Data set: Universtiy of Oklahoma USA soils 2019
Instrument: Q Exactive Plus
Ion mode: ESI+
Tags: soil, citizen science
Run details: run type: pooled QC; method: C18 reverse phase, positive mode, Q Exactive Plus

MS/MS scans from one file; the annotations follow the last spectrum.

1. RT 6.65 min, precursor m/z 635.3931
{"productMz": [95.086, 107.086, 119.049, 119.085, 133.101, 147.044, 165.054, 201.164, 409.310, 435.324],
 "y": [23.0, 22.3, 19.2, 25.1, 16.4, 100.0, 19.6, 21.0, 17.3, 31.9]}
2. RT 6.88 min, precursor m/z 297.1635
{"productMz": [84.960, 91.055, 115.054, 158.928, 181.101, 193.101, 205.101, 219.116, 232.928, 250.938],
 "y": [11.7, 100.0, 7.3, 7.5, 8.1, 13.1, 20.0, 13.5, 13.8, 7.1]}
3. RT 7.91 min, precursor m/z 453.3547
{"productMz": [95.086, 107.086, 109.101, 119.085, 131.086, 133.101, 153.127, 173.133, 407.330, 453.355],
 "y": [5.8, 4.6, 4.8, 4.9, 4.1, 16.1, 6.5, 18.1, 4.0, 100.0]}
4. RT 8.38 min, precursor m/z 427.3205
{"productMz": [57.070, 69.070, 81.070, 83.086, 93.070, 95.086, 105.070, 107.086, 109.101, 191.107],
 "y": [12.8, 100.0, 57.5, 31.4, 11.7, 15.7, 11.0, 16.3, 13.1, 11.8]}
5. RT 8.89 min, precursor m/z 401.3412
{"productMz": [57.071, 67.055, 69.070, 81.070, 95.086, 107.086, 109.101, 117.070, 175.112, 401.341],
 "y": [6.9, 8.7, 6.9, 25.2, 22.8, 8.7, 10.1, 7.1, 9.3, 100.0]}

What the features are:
1 (635.3931): Likely formula C39H54O7 ([M+H]+, ion C39H55O7+).
Annotated peaks: 435.324 C30H43O2+ | 409.310 C28H41O2+ | 201.164 C15H21+ | 165.054 C9H9O3+ | 147.044 C9H7O2+ | 133.101 C10H13+ | 119.085 C9H11+ | 119.049 C8H7O+ | 107.086 C8H11+ | 95.086 C7H11+
2 (297.1635): The ion is C23H21+.
Annotated peaks: 219.116 C17H15+ (C6H6 lost) | 205.101 C16H13+ (C7H8 lost) | 193.101 C15H13+ | 181.101 C14H13+ | 115.054 C9H7+ | 91.055 C7H7+
3 (453.3547): Likely formula C25H50O5 ([M+Na]+, ion C25H50NaO5+). Another ion of the same compound would help confirm this.
Annotated peaks: 453.355 precursor | 173.133 C13H17+ | 153.127 C10H17O+ | 133.101 C10H13+ | 131.086 C10H11+ | 119.085 C9H11+ | 109.101 C8H13+ | 107.086 C8H11+ | 95.086 C7H11+
4 (427.3205): The ion is C28H43O3+. Likely class: Steroids and steroid derivatives.
Ranked candidates for C28H42O3 [M+H]+: 5,8-Epidioxyergosta-6,9(11),22-trien-3-ol, CC(C)C(C)C=CC(C)C1CCC2C34C=CC5(CC(O)CCC5(C)C3=CCC12C)OO4, p=16% | other, p=84%
Annotated peaks: 191.107 C12H15O2+ | 109.101 C8H13+ | 107.086 C8H11+ | 105.070 C8H9+ | 95.086 C7H11+ | 93.070 C7H9+ | 83.086 C6H11+ | 81.070 C6H9+ | 69.070 C5H9+ | 57.070 C4H9+
5 (401.3412): Level 3: C27H44O2 | [M+H]+ | 7-Oxocholesterol or isomer | CC(C)CCCC(C)C1CCC2C3C(=O)C=C4CC(O)CCC4(C)C3CCC12C.
Annotated peaks: 401.341 precursor | 175.112 C12H15O+ | 109.101 C8H13+ | 107.086 C8H11+ | 95.086 C7H11+ | 81.070 C6H9+ | 69.070 C5H9+ | 67.055 C5H7+ | 57.071 C4H9+
